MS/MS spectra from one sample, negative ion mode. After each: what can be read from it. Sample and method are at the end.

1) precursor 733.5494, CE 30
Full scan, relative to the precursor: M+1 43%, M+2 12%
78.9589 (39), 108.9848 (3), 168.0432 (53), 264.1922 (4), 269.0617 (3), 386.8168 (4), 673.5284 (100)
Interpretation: Peaks explained: 673.5284 C37H74N2O6P-, 168.0432 C4H11NO4P-. Lipid: SM 33:1;O2 (C38H77N2O6P, [M+HCOO]-). Sum composition; the individual chains are not resolved. Observed at 906 s.

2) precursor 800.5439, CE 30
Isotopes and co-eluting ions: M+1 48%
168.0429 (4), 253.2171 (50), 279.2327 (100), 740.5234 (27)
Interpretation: Fragments: 740.5234 C41H75NO8P-, 279.2327 C18H31O2-, 253.2171 C16H29O2-. Lipid: PC 16:1_18:2 (C42H78NO8P, [M+HCOO]-). Observed at 906 s.

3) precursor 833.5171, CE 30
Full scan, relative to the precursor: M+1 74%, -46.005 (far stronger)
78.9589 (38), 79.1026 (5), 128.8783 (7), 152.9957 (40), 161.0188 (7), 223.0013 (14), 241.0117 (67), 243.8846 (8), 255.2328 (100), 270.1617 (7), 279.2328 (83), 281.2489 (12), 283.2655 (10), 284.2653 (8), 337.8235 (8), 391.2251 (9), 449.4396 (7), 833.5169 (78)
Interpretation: Fragments: 279.2328 C18H31O2-, 255.2328 C16H31O2-, 241.0117 C6H10O8P-, 152.9957 C3H6O5P-. phosphatidylinositol; PI 16:0_18:2; C43H79O13P; [M-H]-. Double-bond positions are not determined. Observed at 907 s.

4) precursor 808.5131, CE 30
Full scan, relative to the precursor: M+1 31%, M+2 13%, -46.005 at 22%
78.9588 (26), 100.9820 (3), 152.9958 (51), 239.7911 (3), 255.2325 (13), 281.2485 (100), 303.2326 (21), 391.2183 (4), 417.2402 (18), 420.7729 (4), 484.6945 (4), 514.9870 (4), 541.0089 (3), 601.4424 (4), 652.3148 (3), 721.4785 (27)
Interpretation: [M-H]- of PS 18:1_20:4, C44H76NO10P (rule-based lipid annotation). Observed at 908 s.

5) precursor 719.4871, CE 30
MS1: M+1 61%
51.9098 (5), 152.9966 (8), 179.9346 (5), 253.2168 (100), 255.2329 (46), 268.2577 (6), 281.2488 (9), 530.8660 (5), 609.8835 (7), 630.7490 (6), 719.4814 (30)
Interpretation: Fragment formulas: 281.2488 C18H33O2-, 255.2329 C16H31O2-, 253.2168 C16H29O2-. Fragments are those of a phosphatidylglycerol (or its isomer BMP). Mass fits PG 16:0_16:1, C38H73O10P, as [M-H]-. Observed at 910 s.

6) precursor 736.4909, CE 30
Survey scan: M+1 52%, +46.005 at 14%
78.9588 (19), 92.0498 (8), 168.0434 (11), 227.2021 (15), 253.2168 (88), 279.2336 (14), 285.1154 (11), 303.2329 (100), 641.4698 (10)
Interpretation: C41H71NO8P-; most likely C41H72NO8P as [M-H]-. No structure assigned. Class: Glycerophospholipids. Observed at 910 s.

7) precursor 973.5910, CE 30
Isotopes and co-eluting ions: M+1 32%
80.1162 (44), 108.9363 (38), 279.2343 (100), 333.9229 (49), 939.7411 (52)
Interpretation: Unknown. Observed at 912 s.

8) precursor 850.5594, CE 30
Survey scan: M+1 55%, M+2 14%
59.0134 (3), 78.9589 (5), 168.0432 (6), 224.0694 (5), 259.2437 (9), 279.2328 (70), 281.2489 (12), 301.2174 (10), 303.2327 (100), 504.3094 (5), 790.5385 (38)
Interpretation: Fragments: 790.5385 C45H77NO8P-, 303.2327 C20H31O2-, 301.2174 C20H29O2-, 281.2489 C18H33O2-, 279.2328 C18H31O2-, 259.2437 C19H31-. [M+HCOO]- of PC 18:2_20:4, C46H80NO8P (rule-based lipid annotation). Observed at 913 s.

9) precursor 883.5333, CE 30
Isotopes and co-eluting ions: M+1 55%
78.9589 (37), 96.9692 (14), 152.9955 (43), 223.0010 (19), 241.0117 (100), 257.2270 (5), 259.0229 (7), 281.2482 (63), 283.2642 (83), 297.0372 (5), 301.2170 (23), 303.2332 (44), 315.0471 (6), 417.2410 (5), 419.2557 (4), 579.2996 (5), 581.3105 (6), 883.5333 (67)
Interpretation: PI 38:5, C47H81O13P, [M-H]-; phosphatidylinositol by its class-specific fragments. Sum composition; the individual chains are not resolved. Observed at 913 s.

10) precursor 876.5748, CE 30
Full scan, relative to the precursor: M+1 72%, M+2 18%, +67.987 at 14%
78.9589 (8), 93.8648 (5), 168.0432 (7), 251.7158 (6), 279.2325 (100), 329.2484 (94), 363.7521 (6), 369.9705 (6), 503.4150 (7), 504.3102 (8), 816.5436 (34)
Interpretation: C49H83NO10P-; most likely C48H82NO8P as [M+HCOO]-. No structure assigned. Class: Glycerophospholipids. Observed at 914 s.

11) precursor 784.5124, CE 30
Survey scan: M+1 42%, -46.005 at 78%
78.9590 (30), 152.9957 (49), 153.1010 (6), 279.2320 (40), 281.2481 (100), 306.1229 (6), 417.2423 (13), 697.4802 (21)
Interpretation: Lipid: PS 18:1_18:2 (C42H76NO10P, [M-H]-). Double-bond positions are not determined. Observed at 914 s.

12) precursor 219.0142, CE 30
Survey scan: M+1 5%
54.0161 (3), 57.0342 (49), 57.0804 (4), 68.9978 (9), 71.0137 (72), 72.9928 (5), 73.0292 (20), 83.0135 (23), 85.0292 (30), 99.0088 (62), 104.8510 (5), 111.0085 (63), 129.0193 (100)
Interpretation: Composition C7H7O8-; not identified further. Observed at 915 s.

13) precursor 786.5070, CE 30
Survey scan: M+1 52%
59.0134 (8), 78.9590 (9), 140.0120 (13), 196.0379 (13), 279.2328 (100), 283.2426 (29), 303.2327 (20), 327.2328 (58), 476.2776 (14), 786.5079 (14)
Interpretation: Lipid: PE 40:8 (C45H74NO8P, [M-H]-). Observed at 915 s.

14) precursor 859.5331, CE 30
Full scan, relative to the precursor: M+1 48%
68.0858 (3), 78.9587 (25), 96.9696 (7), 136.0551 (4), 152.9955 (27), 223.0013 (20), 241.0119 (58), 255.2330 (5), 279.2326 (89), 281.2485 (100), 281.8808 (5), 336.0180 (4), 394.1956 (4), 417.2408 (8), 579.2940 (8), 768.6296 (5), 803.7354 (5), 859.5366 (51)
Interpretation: phosphatidylinositol; PI 18:1_18:2; C45H81O13P; [M-H]-. Observed at 916 s.

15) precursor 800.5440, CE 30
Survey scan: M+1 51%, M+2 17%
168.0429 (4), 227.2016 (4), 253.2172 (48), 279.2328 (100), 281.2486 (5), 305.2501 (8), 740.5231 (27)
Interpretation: [M+HCOO]- of PC 16:1_18:2, C42H78NO8P (rule-based lipid annotation). Chain lengths come from the fragments; sn-positions and double-bond positions are open. Observed at 916 s.

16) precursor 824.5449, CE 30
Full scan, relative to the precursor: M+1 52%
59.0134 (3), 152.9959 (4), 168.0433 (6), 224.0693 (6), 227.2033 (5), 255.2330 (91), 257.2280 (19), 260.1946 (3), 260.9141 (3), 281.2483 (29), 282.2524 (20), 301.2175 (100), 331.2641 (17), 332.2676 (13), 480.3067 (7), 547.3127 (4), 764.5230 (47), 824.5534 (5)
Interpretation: Head-group and chain ions give phosphatidylcholine: PC 16:0_20:5, C44H78NO8P, [M+HCOO]-. Observed at 919 s.

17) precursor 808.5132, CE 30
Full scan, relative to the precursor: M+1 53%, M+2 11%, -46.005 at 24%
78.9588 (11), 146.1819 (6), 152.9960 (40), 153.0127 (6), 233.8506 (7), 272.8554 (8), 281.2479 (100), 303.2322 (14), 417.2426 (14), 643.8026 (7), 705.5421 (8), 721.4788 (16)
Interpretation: Fragments: 721.4788 C41H70O8P-, 417.2426 C28H33O3-, 303.2322 C20H31O2-, 281.2479 C18H33O2-, 152.9960 C3H6O5P-, 78.9588 O3P-. [M-H]- of PS 18:1_20:4, C44H76NO10P (rule-based lipid annotation). Chain lengths come from the fragments; sn-positions and double-bond positions are open. Observed at 919 s.

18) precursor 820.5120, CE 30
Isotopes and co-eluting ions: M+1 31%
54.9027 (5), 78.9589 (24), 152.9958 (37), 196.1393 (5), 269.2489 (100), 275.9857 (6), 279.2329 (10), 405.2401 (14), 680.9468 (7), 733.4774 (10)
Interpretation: Fragment formulas: 269.2489 C17H33O2-, 152.9958 C3H6O5P-, 78.9589 O3P-. [M-H]- of PS 39:6, C45H76NO10P. Observed at 919 s.

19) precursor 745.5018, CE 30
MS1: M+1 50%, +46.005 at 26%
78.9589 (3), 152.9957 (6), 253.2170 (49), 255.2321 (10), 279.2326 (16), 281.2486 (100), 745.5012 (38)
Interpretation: Fragments: 281.2486 C18H33O2-, 279.2326 C18H31O2-, 255.2321 C16H31O2-, 253.2170 C16H29O2-, 152.9957 C3H6O5P-. phosphatidylglycerol (or its isomer BMP); PG 16:1_18:1; C40H75O10P; [M-H]-. Chain lengths come from the fragments; sn-positions and double-bond positions are open. Observed at 921 s.

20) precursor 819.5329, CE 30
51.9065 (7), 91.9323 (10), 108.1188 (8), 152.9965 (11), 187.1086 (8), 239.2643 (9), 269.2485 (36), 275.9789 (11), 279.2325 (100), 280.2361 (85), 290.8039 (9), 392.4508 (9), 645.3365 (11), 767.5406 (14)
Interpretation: Unknown. Observed at 921 s.

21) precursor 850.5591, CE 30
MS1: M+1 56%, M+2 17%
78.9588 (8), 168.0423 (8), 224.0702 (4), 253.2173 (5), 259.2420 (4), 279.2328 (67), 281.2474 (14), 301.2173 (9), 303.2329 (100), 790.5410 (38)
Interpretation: [M+HCOO]- of PC 18:2_20:4, C46H80NO8P (rule-based lipid annotation). Observed at 923 s.

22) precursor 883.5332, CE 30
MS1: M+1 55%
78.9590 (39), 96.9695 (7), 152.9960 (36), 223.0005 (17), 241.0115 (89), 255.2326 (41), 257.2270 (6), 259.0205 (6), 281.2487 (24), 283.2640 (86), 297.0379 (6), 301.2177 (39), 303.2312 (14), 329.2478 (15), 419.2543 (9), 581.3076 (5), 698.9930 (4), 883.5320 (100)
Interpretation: Level 3: PI 38:5 | C47H81O13P | [M-H]-. Observed at 924 s.

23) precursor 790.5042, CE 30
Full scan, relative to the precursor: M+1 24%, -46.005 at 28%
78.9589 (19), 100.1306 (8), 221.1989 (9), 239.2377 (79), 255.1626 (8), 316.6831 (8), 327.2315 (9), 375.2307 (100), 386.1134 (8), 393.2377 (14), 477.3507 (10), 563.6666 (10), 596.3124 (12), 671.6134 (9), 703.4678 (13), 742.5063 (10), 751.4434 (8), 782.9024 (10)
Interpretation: Peaks explained: 375.2307 C19H36O5P-, 239.2377 C16H31O-, 78.9589 O3P-. Composition C44H73NO9P-; not identified further. Class: Glycerophospholipids. Observed at 925 s.

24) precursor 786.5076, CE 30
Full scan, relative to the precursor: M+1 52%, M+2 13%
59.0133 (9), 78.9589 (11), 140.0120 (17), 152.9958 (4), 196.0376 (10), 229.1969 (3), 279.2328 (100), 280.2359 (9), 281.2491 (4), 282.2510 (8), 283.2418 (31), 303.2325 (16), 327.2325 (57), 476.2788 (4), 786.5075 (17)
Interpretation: Level 3: PE 18:2_22:6 | C45H74NO8P | [M-H]-. Double-bond positions are not determined. Observed at 926 s.

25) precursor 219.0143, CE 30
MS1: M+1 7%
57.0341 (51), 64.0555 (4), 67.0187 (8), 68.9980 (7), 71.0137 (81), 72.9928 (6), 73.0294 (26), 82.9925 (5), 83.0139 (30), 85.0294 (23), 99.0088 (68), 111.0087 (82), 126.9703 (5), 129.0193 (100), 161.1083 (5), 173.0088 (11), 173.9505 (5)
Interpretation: Fragment formulas: 129.0193 C5H5O4-, 111.0087 C5H3O3-, 99.0088 C4H3O3-, 83.0139 C4H3O2-, 71.0137 C3H3O2-, 57.0341 C3H5O-. Composition C7H7O8-; not identified further. Observed at 926 s.

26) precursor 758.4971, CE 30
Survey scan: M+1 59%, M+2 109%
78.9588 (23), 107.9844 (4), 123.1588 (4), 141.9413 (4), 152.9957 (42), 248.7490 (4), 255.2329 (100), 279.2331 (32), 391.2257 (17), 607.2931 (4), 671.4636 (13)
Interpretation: Fragments: 671.4636 C37H68O8P-, 391.2257 C19H36O6P-, 279.2331 C18H31O2-, 255.2329 C16H31O2-, 152.9957 C3H6O5P-, 78.9588 O3P-. phosphatidylserine; PS 16:0_18:2; C40H74NO10P; [M-H]-. Observed at 927 s.

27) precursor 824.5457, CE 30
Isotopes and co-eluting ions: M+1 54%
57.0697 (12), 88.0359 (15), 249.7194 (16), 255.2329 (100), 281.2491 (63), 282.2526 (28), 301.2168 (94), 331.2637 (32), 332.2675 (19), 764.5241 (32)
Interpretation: Head-group and chain ions give phosphatidylcholine: PC 16:0_20:5, C44H78NO8P, [M+HCOO]-. Chain lengths come from the fragments; sn-positions and double-bond positions are open. Observed at 930 s.

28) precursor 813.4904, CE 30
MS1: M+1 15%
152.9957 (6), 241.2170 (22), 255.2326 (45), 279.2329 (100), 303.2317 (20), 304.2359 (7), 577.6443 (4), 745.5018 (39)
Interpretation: Ion formula probably C41H75NaO12P-. Observed at 930 s.

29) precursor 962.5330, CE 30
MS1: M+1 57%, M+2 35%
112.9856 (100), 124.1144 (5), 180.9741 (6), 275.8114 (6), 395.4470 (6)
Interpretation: Not annotated. Observed at 931 s.

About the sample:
Mass spectrometer: Thermo Q Exactive Orbitrap
Run type: pooled QC
Method: negative mode
This injection: treatment: Control Diet; sample source: Heart; chromatography: Reversed phase; Imtakt Cadenza CD-C18 (150 x 2.1mm, 3um); genotype: CHCHD10 S55L Het
Study: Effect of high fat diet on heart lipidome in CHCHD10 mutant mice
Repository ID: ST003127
